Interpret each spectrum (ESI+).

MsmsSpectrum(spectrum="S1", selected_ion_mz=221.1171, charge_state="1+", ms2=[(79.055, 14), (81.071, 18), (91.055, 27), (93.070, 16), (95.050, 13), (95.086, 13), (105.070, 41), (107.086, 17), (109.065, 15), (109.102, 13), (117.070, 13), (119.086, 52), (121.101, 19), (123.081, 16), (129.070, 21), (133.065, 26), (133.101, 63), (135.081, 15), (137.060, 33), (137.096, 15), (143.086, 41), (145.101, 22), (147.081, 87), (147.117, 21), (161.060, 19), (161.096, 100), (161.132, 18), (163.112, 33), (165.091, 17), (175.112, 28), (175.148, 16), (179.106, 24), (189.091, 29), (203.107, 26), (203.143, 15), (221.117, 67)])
The ion is C13H17O3+. RT 7.7 min.
Peak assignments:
- 221.117 C13H17O3+ precursor
- 203.107 C13H15O2+ loss of H2O
- 189.091 C12H13O2+ loss of CH4O
- 179.106 C11H15O2+ loss of C2H2O
- 175.112 C12H15O+ loss of CH2O2
- 165.091 C10H13O2+ loss of C3H4O
- 163.112 C11H15O+ loss of C2H2O2
- 161.096 C11H13O+ loss of C2H4O2
- 161.060 C10H9O2+ loss of C3H8O
- 147.117 C11H15+ loss of C2H2O3
- 147.081 C10H11O+ loss of C3H6O2
- 143.086 C11H11+ loss of C2H6O3
- 137.096 C9H13O+ loss of C4H4O2
- 137.060 C8H9O2+ loss of C5H8O
- 133.065 C9H9O+ loss of C4H8O2
- 129.070 C10H9+ loss of C3H8O3
- 119.086 C9H11+ loss of C4H6O3
- 117.070 C9H9+ loss of C4H8O3
- 109.102 C8H13+ loss of C5H4O3
- 109.065 C7H9O+ loss of C6H8O2
- 107.086 C8H11+ loss of C5H6O3
- 105.070 C8H9+ loss of C5H8O3
- 95.086 C7H11+ loss of C6H6O3
- 95.050 C6H7O+ loss of C7H10O2
- 93.070 C7H9+ loss of C6H8O3
- 91.055 C7H7+ loss of C6H10O3
- 81.071 C6H9+ loss of C7H8O3
- 79.055 C6H7+ loss of C7H10O3

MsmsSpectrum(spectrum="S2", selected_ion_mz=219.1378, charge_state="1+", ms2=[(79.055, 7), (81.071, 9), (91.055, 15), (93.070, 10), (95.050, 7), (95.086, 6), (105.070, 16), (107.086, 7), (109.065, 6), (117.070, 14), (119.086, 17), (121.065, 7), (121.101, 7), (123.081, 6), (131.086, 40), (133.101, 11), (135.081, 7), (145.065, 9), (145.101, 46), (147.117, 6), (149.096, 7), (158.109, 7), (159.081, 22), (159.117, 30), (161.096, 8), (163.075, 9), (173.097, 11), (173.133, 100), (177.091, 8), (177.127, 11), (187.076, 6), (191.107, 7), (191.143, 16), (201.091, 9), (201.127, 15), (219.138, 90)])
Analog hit: parthenolide | C=C1C(=O)OC2C1CCC(C)=CCCC1(C)OC21 | [M+H-H2O]+ | delta -12.0000 | -C. (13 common, 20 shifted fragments) Ion formula C14H19O2+. The link is tentative. RT 7.7 min.
Peak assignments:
- 219.138 C14H19O2+ precursor
- 201.127 C14H17O+ loss of H2O
- 191.143 C13H19O+ loss of CO
- 191.107 C12H15O2+ loss of C2H4
- 177.127 C12H17O+ loss of C2H2O
- 177.091 C11H13O2+ loss of C3H6
- 173.133 C13H17+ loss of CH2O2
- 173.097 C12H13O+ loss of C2H6O
- 163.075 C10H11O2+ loss of C4H8
- 161.096 C11H13O+ loss of C3H6O
- 159.117 C12H15+ loss of C2H4O2
- 159.081 C11H11O+ loss of C3H8O
- 149.096 C10H13O+ loss of C4H6O
- 147.117 C11H15+ loss of C3H4O2
- 145.065 C10H9O+ loss of C4H10O
- 121.065 C8H9O+ loss of C6H10O
- 119.086 C9H11+ loss of C5H8O2
- 117.070 C9H9+ loss of C5H10O2
- 107.086 C8H11+ loss of C6H8O2
- 105.070 C8H9+ loss of C6H10O2
- 95.086 C7H11+ loss of C7H8O2
- 93.070 C7H9+ loss of C7H10O2
- 91.055 C7H7+ loss of C7H12O2
- 81.071 C6H9+ loss of C8H10O2
- 79.055 C6H7+ loss of C8H12O2

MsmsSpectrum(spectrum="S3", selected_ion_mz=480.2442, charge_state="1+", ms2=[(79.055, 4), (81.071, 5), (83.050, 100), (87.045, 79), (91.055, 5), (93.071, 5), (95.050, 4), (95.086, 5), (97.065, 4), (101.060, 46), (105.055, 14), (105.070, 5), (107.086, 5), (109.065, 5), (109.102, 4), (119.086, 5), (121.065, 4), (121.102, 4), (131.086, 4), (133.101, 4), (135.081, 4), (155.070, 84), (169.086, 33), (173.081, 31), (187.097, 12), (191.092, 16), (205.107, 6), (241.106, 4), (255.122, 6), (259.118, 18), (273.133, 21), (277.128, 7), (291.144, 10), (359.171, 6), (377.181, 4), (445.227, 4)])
C21H38NO11+; most likely C21H34O11 as [M+NH4]+. No structure assigned. RT 7.7 min.
Peak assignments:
- 359.171 C17H27O8+ loss of C4H11NO3
- 291.144 C13H23O7+ loss of C8H15NO4
- 277.128 C12H21O7+
- 273.133 C13H21O6+
- 259.118 C12H19O6+
- 205.107 C9H17O5+
- 191.092 C8H15O5+
- 187.097 C9H15O4+
- 173.081 C8H13O4+
- 169.086 C9H13O3+
- 155.070 C8H11O3+
- 119.086 C9H11+
- 109.065 C7H9O+
- 107.086 C8H11+
- 105.070 C8H9+
- 105.055 C4H9O3+
- 101.060 C5H9O2+
- 95.086 C7H11+
- 95.050 C6H7O+
- 93.071 C7H9+
- 91.055 C7H7+
- 87.045 C4H7O2+
- 83.050 C5H7O+
- 81.071 C6H9+

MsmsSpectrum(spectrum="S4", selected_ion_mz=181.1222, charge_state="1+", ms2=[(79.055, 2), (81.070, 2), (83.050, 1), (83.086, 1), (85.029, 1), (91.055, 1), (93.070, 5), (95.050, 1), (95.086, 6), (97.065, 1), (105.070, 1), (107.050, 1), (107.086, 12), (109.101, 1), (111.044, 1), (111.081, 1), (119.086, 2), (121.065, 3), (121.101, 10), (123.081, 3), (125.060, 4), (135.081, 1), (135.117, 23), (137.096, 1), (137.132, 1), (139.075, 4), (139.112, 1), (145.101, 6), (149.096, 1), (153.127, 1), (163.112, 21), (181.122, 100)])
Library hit: Dihydroactinidiolide; C11H16O2; [M+H]+; CC1(C)CCCC2(C)OC(=O)C=C12. RT 7.8 min.
Peak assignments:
- 181.122 C11H17O2+ precursor
- 163.112 C11H15O+ loss of H2O
- 153.127 C10H17O+ loss of CO
- 139.075 C8H11O2+ loss of C3H6
- 137.132 C10H17+ loss of CO2
- 135.117 C10H15+ loss of CH2O2
- 125.060 C7H9O2+ loss of C4H8
- 121.065 C8H9O+ loss of C3H8O
- 119.086 C9H11+ loss of C2H6O2
- 111.044 C6H7O2+ loss of C5H10
- 109.101 C8H13+ loss of C3H4O2
- 107.086 C8H11+ loss of C3H6O2
- 107.050 C7H7O+ loss of C4H10O
- 105.070 C8H9+ loss of C3H8O2
- 97.065 C6H9O+ loss of C5H8O
- 95.086 C7H11+ loss of C4H6O2
- 93.070 C7H9+ loss of C4H8O2
- 91.055 C7H7+ loss of C4H10O2
- 83.086 C6H11+ loss of C5H6O2
- 81.070 C6H9+ loss of C5H8O2
- 79.055 C6H7+ loss of C5H10O2

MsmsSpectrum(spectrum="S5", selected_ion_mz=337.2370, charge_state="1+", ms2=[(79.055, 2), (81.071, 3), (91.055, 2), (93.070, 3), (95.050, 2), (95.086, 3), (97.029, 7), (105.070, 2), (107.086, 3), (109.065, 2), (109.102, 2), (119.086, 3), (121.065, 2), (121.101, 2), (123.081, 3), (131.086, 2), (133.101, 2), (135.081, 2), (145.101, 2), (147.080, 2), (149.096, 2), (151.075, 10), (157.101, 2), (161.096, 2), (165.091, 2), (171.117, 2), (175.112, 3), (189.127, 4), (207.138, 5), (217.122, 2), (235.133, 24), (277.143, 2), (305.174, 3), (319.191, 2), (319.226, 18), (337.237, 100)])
The ion is C20H33O4+. RT 7.8 min.
Peak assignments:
- 337.237 C20H33O4+ precursor
- 319.226 C20H31O3+ loss of H2O
- 235.133 C14H19O3+ loss of C6H14O
- 207.138 C13H19O2+ loss of C7H14O2
- 189.127 C13H17O+ loss of C7H16O3
- 175.112 C12H15O+ loss of C8H18O3
- 171.117 C13H15+ loss of C7H18O4
- 165.091 C10H13O2+ loss of C10H20O2
- 161.096 C11H13O+ loss of C9H20O3
- 157.101 C12H13+ loss of C8H20O4
- 151.075 C9H11O2+ loss of C11H22O2
- 149.096 C10H13O+ loss of C10H20O3
- 147.080 C10H11O+ loss of C10H22O3
- 121.065 C8H9O+
- 119.086 C9H11+
- 109.102 C8H13+
- 109.065 C7H9O+
- 107.086 C8H11+
- 105.070 C8H9+
- 97.029 C5H5O2+
- 95.086 C7H11+
- 95.050 C6H7O+
- 93.070 C7H9+
- 91.055 C7H7+
- 81.071 C6H9+
- 79.055 C6H7+

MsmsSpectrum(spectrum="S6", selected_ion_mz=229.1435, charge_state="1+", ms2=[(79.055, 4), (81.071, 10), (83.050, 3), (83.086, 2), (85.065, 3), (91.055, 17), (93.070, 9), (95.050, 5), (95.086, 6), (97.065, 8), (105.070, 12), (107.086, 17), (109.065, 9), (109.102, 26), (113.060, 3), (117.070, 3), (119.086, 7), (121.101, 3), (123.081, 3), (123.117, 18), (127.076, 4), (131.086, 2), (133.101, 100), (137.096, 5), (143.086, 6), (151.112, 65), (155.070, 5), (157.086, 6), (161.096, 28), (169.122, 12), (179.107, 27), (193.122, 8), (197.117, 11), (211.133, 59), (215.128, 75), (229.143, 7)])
C12H21O4+; most likely C12H20O4 as [M+H]+. No structure assigned. RT 7.8 min.
Peak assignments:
- 229.143 C12H21O4+ precursor
- 215.128 C11H19O4+ loss of CH2
- 211.133 C12H19O3+ loss of H2O
- 197.117 C11H17O3+ loss of CH4O
- 193.122 C12H17O2+ loss of 2 H2O
- 179.107 C11H15O2+ loss of CH6O2
- 169.122 C10H17O2+ loss of C2H4O2
- 161.096 C11H13O+ loss of CH8O3
- 157.086 C8H13O3+ loss of C4H8O
- 155.070 C8H11O3+ loss of C4H10O
- 151.112 C10H15O+ loss of C2H6O3
- 143.086 C11H11+ loss of CH10O4
- 137.096 C9H13O+ loss of C3H8O3
- 123.117 C9H15+ loss of C3H6O4
- 119.086 C9H11+ loss of C3H10O4
- 109.102 C8H13+ loss of C4H8O4
- 109.065 C7H9O+ loss of C5H12O3
- 107.086 C8H11+ loss of C4H10O4
- 105.070 C8H9+ loss of C4H12O4
- 97.065 C6H9O+ loss of C6H12O3
- 95.086 C7H11+ loss of C5H10O4
- 95.050 C6H7O+ loss of C6H14O3
- 93.070 C7H9+ loss of C5H12O4
- 91.055 C7H7+ loss of C5H14O4
- 81.071 C6H9+ loss of C6H12O4

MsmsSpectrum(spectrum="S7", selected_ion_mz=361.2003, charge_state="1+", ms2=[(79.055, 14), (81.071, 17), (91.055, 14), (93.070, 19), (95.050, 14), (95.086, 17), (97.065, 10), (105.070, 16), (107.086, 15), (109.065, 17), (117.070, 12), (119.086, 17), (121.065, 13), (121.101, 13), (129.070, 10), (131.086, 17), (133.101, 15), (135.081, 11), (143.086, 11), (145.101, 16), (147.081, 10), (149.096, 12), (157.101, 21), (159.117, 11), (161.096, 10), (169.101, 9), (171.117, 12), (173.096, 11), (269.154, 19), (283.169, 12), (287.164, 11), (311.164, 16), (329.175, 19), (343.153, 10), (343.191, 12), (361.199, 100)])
The ion is C21H29O5+. RT 7.8 min.
Peak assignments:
- 361.199 C21H29O5+ precursor
- 343.191 C21H27O4+ loss of H2O
- 329.175 C20H25O4+ loss of CH4O
- 311.164 C20H23O3+ loss of CH6O2
- 287.164 C18H23O3+ loss of C3H6O2
- 283.169 C19H23O2+ loss of C2H6O3
- 269.154 C18H21O2+ loss of C3H8O3
- 173.096 C12H13O+ loss of C9H16O4
- 171.117 C13H15+ loss of C8H14O5
- 169.101 C13H13+ loss of C8H16O5
- 161.096 C11H13O+
- 159.117 C12H15+
- 157.101 C12H13+
- 149.096 C10H13O+
- 147.081 C10H11O+
- 143.086 C11H11+
- 129.070 C10H9+
- 121.065 C8H9O+
- 119.086 C9H11+
- 117.070 C9H9+
- 109.065 C7H9O+
- 107.086 C8H11+
- 105.070 C8H9+
- 97.065 C6H9O+
- 95.086 C7H11+
- 95.050 C6H7O+
- 93.070 C7H9+
- 91.055 C7H7+
- 81.071 C6H9+
- 79.055 C6H7+

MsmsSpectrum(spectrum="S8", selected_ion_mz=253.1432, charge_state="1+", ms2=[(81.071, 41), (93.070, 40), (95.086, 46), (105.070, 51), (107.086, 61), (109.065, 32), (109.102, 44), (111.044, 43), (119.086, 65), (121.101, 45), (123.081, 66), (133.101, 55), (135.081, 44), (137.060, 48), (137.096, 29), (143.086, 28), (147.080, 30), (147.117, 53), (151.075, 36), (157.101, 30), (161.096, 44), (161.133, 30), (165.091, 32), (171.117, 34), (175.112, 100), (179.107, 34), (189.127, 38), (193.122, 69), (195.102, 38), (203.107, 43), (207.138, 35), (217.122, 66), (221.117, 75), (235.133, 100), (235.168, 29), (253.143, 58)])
The ion is C14H21O4+. RT 7.9 min.
Peak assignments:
- 253.143 C14H21O4+ precursor
- 235.133 C14H19O3+ loss of H2O
- 221.117 C13H17O3+ loss of CH4O
- 217.122 C14H17O2+ loss of 2 H2O
- 207.138 C13H19O2+ loss of CH2O2
- 203.107 C13H15O2+ loss of CH6O2
- 195.102 C11H15O3+ loss of C3H6O
- 193.122 C12H17O2+ loss of C2H4O2
- 189.127 C13H17O+ loss of CH2O2 + H2O
- 179.107 C11H15O2+ loss of C3H6O2
- 175.112 C12H15O+ loss of C2H6O3
- 171.117 C13H15+ loss of CH6O4
- 165.091 C10H13O2+ loss of C4H8O2
- 161.133 C12H17+ loss of C2H4O4
- 161.096 C11H13O+ loss of C3H8O3
- 157.101 C12H13+ loss of C2H8O4
- 151.075 C9H11O2+ loss of C5H10O2
- 147.117 C11H15+ loss of C3H6O4
- 147.080 C10H11O+ loss of C4H10O3
- 143.086 C11H11+ loss of C3H10O4
- 137.096 C9H13O+ loss of C5H8O3
- 137.060 C8H9O2+ loss of C6H12O2
- 119.086 C9H11+ loss of C5H10O4
- 111.044 C6H7O2+ loss of C8H14O2
- 109.102 C8H13+ loss of C6H8O4
- 109.065 C7H9O+ loss of C7H12O3
- 107.086 C8H11+ loss of C6H10O4
- 105.070 C8H9+ loss of C6H12O4
- 95.086 C7H11+ loss of C7H10O4
- 93.070 C7H9+ loss of C7H12O4
- 81.071 C6H9+ loss of C8H12O4

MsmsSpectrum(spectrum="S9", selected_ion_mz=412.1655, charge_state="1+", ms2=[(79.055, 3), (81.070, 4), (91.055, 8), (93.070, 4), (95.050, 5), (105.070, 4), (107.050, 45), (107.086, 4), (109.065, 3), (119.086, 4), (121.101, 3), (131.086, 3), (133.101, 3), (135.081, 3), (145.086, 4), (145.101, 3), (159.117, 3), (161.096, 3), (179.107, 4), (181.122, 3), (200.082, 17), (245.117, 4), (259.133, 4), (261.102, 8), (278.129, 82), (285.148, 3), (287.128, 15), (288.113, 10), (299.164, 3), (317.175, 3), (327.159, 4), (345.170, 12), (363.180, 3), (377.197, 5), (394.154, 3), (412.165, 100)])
[M+H]+ of C25H21N3O3. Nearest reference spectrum Coelenteramide, O=C(Cc1ccc(O)cc1)Nc1ncc(-c2ccc(O)cc2)nc1Cc1ccccc1; the fit is partial, so an isomer is as likely. RT 7.9 min.
Peak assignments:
- 412.165 C25H22N3O3+ precursor
- 394.154 C25H20N3O2+ loss of H2O
- 288.113 C18H14N3O+ loss of C7H8O2
- 278.129 C17H16N3O+ loss of C8H6O2
- 261.102 C17H13N2O+ loss of C8H9NO2
- 200.082 C11H10N3O+
- 107.050 C7H7O+
- 91.055 C7H7+

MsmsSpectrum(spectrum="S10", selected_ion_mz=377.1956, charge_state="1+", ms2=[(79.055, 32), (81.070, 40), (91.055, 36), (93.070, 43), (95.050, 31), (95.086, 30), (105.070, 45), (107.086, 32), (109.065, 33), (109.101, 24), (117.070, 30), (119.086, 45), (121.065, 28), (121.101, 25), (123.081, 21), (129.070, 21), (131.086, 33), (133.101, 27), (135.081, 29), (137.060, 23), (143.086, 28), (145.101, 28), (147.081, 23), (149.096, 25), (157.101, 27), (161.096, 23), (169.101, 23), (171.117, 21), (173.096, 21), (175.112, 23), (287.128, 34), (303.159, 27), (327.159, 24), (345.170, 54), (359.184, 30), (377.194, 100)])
The ion is C21H29O6+. RT 7.9 min.
Peak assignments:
- 377.194 C21H29O6+ precursor
- 359.184 C21H27O5+ loss of H2O
- 345.170 C20H25O5+ loss of CH4O
- 327.159 C20H23O4+ loss of CH6O2
- 303.159 C18H23O4+ loss of C3H6O2
- 287.128 C17H19O4+ loss of C4H10O2
- 175.112 C12H15O+
- 173.096 C12H13O+
- 171.117 C13H15+
- 169.101 C13H13+
- 161.096 C11H13O+
- 157.101 C12H13+
- 149.096 C10H13O+
- 147.081 C10H11O+
- 143.086 C11H11+
- 137.060 C8H9O2+
- 129.070 C10H9+
- 121.065 C8H9O+
- 119.086 C9H11+
- 117.070 C9H9+
- 109.101 C8H13+
- 109.065 C7H9O+
- 107.086 C8H11+
- 105.070 C8H9+
- 95.086 C7H11+
- 95.050 C6H7O+
- 93.070 C7H9+
- 91.055 C7H7+
- 81.070 C6H9+
- 79.055 C6H7+

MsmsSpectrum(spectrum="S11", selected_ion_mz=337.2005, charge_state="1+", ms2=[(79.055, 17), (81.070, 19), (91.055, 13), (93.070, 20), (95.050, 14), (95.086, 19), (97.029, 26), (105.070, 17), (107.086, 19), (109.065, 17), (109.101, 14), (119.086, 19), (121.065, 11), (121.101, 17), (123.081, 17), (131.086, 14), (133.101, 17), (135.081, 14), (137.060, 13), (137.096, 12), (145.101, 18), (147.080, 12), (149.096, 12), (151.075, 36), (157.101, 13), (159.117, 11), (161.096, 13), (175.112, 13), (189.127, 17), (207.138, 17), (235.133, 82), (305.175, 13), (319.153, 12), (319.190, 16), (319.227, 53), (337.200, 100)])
The ion is C19H29O5+. RT 7.9 min.
Peak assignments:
- 337.200 C19H29O5+ precursor
- 319.190 C19H27O4+ loss of H2O
- 305.175 C18H25O4+ loss of CH4O
- 235.133 C14H19O3+ loss of C5H10O2
- 207.138 C13H19O2+ loss of C6H10O3
- 189.127 C13H17O+ loss of C6H12O4
- 175.112 C12H15O+ loss of C7H14O4
- 161.096 C11H13O+ loss of C8H16O4
- 159.117 C12H15+ loss of C7H14O5
- 157.101 C12H13+ loss of C7H16O5
- 151.075 C9H11O2+ loss of C10H18O3
- 149.096 C10H13O+ loss of C9H16O4
- 147.080 C10H11O+ loss of C9H18O4
- 137.096 C9H13O+
- 137.060 C8H9O2+
- 121.065 C8H9O+
- 119.086 C9H11+
- 109.101 C8H13+
- 109.065 C7H9O+
- 107.086 C8H11+
- 105.070 C8H9+
- 97.029 C5H5O2+
- 95.086 C7H11+
- 95.050 C6H7O+
- 93.070 C7H9+
- 91.055 C7H7+
- 81.070 C6H9+
- 79.055 C6H7+

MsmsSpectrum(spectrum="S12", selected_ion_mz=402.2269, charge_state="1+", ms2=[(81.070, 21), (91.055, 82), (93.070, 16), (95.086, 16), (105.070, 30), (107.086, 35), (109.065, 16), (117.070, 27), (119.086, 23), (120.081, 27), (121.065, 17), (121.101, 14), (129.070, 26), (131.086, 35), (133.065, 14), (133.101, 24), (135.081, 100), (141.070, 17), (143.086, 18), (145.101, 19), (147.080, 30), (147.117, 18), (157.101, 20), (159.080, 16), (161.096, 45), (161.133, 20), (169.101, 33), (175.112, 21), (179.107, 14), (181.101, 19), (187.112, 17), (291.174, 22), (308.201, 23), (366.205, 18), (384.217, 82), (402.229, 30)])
The ion is C23H32NO5+. RT 7.9 min.
Peak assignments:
- 402.229 C23H32NO5+ precursor
- 384.217 C23H30NO4+ loss of H2O
- 366.205 C23H28NO3+ loss of 2 H2O
- 308.201 C21H26NO+ loss of C2H6O4
- 291.174 C21H23O+ loss of C2H9NO4
- 187.112 C13H15O+
- 181.101 C14H13+
- 179.107 C11H15O2+
- 175.112 C12H15O+
- 169.101 C13H13+
- 161.133 C12H17+
- 161.096 C11H13O+
- 159.080 C11H11O+
- 157.101 C12H13+
- 147.117 C11H15+
- 147.080 C10H11O+
- 143.086 C11H11+
- 141.070 C11H9+
- 133.065 C9H9O+
- 129.070 C10H9+
- 121.065 C8H9O+
- 120.081 C8H10N+
- 119.086 C9H11+
- 117.070 C9H9+
- 109.065 C7H9O+
- 107.086 C8H11+
- 105.070 C8H9+
- 95.086 C7H11+
- 93.070 C7H9+
- 91.055 C7H7+
- 81.070 C6H9+

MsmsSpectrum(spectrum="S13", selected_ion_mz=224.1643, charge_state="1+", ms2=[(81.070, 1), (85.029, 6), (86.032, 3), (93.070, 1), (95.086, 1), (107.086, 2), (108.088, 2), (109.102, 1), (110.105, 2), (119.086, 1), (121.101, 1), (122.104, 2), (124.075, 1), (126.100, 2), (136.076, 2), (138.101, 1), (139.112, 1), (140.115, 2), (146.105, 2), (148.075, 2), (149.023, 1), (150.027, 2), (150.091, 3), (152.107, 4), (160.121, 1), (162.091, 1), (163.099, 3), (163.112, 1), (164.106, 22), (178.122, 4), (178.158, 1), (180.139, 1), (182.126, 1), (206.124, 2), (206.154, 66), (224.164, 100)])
The ion is C13H22NO2+. RT 7.9 min.
Peak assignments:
- 224.164 C13H22NO2+ precursor
- 206.154 C13H20NO+ loss of H2O
- 164.106 C10H14NO+ loss of C3H8O
- 152.107 C9H14NO+ loss of C4H8O
- 150.091 C9H12NO+ loss of C4H10O
- 85.029 C4H5O2+ loss of C9H17N

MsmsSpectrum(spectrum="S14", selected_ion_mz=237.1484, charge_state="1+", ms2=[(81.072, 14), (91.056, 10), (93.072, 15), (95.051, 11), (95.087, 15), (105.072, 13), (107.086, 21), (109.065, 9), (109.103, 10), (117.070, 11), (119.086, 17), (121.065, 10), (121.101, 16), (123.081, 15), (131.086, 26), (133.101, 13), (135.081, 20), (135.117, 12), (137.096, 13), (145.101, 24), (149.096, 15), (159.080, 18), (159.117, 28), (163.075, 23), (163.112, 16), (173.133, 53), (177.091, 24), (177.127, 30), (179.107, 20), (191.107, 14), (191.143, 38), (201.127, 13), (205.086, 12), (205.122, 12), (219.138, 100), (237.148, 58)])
C14H21O3+; most likely C14H20O3 as [M+H]+. No structure assigned. RT 7.9 min.
Peak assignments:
- 237.148 C14H21O3+ precursor
- 219.138 C14H19O2+ loss of H2O
- 205.122 C13H17O2+ loss of CH4O
- 201.127 C14H17O+ loss of 2 H2O
- 191.143 C13H19O+ loss of CH2O2
- 191.107 C12H15O2+ loss of C2H6O
- 179.107 C11H15O2+ loss of C3H6O
- 177.127 C12H17O+ loss of C2H4O2
- 177.091 C11H13O2+ loss of C3H8O
- 173.133 C13H17+ loss of CH2O2 + H2O
- 163.112 C11H15O+ loss of C3H6O2
- 163.075 C10H11O2+ loss of C4H10O
- 159.117 C12H15+ loss of C2H6O3
- 159.080 C11H11O+ loss of C3H10O2
- 149.096 C10H13O+ loss of C4H8O2
- 137.096 C9H13O+ loss of C5H8O2
- 135.117 C10H15+ loss of C4H6O3
- 121.065 C8H9O+ loss of C6H12O2
- 119.086 C9H11+ loss of C5H10O3
- 117.070 C9H9+ loss of C5H12O3
- 109.065 C7H9O+ loss of C7H12O2
- 107.086 C8H11+ loss of C6H10O3

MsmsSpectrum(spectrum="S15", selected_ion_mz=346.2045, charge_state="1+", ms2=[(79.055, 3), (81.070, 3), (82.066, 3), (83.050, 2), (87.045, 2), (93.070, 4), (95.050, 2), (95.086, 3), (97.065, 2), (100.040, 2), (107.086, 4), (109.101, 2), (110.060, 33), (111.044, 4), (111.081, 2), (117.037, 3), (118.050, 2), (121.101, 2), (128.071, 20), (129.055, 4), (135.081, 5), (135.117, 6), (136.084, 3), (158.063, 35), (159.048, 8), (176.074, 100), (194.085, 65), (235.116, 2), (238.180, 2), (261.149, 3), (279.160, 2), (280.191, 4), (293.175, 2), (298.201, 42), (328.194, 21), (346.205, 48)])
Ion formula probably C17H32NO4S+. RT 8.0 min.
Peak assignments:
- 346.205 C17H32NO4S+ precursor
- 328.194 C17H30NO3S+ loss of H2O
- 298.201 C16H28NO4+ loss of CH4S
- 194.085 C7H16NO3S+ loss of C10H16O
- 176.074 C7H14NO2S+ loss of C10H18O2
- 159.048 C7H11O2S+ loss of C10H21NO2
- 158.063 C7H12NOS+ loss of C10H20O3
- 135.117 C10H15+
- 129.055 C6H9O3+
- 128.071 C6H10NO2+
- 111.044 C6H7O2+
- 110.060 C6H8NO+
- 107.086 C8H11+
- 93.070 C7H9+

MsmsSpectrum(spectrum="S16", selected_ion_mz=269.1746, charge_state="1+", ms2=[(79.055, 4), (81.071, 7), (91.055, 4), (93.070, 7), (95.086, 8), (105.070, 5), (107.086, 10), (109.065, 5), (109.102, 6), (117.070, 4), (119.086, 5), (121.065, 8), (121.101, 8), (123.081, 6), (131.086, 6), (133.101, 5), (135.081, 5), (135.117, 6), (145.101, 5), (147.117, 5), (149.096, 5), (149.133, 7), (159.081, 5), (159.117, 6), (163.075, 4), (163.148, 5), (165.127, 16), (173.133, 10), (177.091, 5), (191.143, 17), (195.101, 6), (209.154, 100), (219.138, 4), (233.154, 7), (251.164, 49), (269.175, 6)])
C15H25O4+; most likely C15H24O4 as [M+H]+. No structure assigned. RT 8.1 min.
Peak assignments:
- 269.175 C15H25O4+ precursor
- 251.164 C15H23O3+ loss of H2O
- 233.154 C15H21O2+ loss of 2 H2O
- 209.154 C13H21O2+ loss of C2H4O2
- 195.101 C11H15O3+ loss of C4H10O
- 191.143 C13H19O+ loss of C2H6O3
- 173.133 C13H17+ loss of C2H8O4
- 165.127 C11H17O+ loss of C4H8O3
- 163.148 C12H19+ loss of C3H6O4
- 159.117 C12H15+ loss of C3H10O4
- 149.133 C11H17+ loss of C4H8O4
- 149.096 C10H13O+ loss of C5H12O3
- 147.117 C11H15+ loss of C4H10O4
- 135.117 C10H15+ loss of C5H10O4
- 121.065 C8H9O+ loss of C7H16O3
- 119.086 C9H11+ loss of C6H14O4
- 109.102 C8H13+ loss of C7H12O4
- 109.065 C7H9O+ loss of C8H16O3
- 107.086 C8H11+ loss of C7H14O4
- 105.070 C8H9+ loss of C7H16O4
- 95.086 C7H11+ loss of C8H14O4
- 93.070 C7H9+ loss of C8H16O4
- 81.071 C6H9+ loss of C9H16O4

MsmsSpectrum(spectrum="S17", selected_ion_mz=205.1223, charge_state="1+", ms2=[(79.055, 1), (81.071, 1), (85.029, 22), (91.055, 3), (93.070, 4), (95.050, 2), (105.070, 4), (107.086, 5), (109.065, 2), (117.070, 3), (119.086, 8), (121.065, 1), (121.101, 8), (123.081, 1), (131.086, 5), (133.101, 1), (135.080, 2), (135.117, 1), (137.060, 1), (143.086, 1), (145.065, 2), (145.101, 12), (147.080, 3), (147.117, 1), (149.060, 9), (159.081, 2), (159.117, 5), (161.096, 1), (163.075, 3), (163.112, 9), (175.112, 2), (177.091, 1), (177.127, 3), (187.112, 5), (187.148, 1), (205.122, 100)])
The ion is C13H17O2+. RT 8.1 min.
Peak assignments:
- 205.122 C13H17O2+ precursor
- 187.112 C13H15O+ loss of H2O
- 177.127 C12H17O+ loss of CO
- 177.091 C11H13O2+ loss of C2H4
- 175.112 C12H15O+ loss of CH2O
- 163.112 C11H15O+ loss of C2H2O
- 163.075 C10H11O2+ loss of C3H6
- 161.096 C11H13O+ loss of C2H4O
- 159.117 C12H15+ loss of CH2O2
- 159.081 C11H11O+ loss of C2H6O
- 149.060 C9H9O2+ loss of C4H8
- 147.117 C11H15+ loss of C2H2O2
- 147.080 C10H11O+ loss of C3H6O
- 145.065 C10H9O+ loss of C3H8O
- 143.086 C11H11+ loss of C2H6O2
- 137.060 C8H9O2+ loss of C5H8
- 135.117 C10H15+ loss of C3H2O2
- 121.065 C8H9O+ loss of C5H8O
- 119.086 C9H11+ loss of C4H6O2
- 117.070 C9H9+ loss of C4H8O2
- 109.065 C7H9O+ loss of C6H8O
- 107.086 C8H11+ loss of C5H6O2
- 105.070 C8H9+ loss of C5H8O2
- 95.050 C6H7O+ loss of C7H10O
- 93.070 C7H9+ loss of C6H8O2
- 91.055 C7H7+ loss of C6H10O2
- 85.029 C4H5O2+ loss of C9H12
- 81.071 C6H9+ loss of C7H8O2
- 79.055 C6H7+ loss of C7H10O2

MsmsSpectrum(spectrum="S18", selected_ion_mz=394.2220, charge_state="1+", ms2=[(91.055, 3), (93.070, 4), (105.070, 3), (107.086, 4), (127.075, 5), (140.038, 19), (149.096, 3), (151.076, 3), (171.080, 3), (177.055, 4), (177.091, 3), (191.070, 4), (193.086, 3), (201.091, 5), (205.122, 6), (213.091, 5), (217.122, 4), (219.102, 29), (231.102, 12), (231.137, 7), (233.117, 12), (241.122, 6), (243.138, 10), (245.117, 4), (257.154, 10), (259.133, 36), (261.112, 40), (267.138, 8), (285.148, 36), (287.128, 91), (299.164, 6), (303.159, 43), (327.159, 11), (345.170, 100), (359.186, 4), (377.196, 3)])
C21H32NO6+; most likely C21H28O6 as [M+NH4]+. No structure assigned. RT 8.3 min.
Peak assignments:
- 345.170 C20H25O5+ loss of CH7NO
- 327.159 C20H23O4+ loss of CH9NO2
- 303.159 C18H23O4+ loss of C3H9NO2
- 299.164 C19H23O3+ loss of C2H9NO3
- 285.148 C18H21O3+ loss of C3H11NO3
- 267.138 C18H19O2+ loss of C3H13NO4
- 261.112 C15H17O4+ loss of C6H15NO2
- 259.133 C16H19O3+ loss of C5H13NO3
- 257.154 C17H21O2+ loss of C4H11NO4
- 245.117 C15H17O3+ loss of C6H15NO3
- 243.138 C16H19O2+ loss of C5H13NO4
- 233.117 C14H17O3+ loss of C7H15NO3
- 231.137 C15H19O2+ loss of C6H13NO4
- 231.102 C14H15O3+ loss of C7H17NO3
- 219.102 C13H15O3+ loss of C8H17NO3
- 217.122 C14H17O2+ loss of C7H15NO4
- 213.091 C14H13O2+ loss of C7H19NO4
- 205.122 C13H17O2+ loss of C8H15NO4
- 201.091 C13H13O2+ loss of C8H19NO4
- 191.070 C11H11O3+
- 127.075 C7H11O2+
- 107.086 C8H11+

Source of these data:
Source given for the study: environmental samples
Instrument: Q Exactive
Run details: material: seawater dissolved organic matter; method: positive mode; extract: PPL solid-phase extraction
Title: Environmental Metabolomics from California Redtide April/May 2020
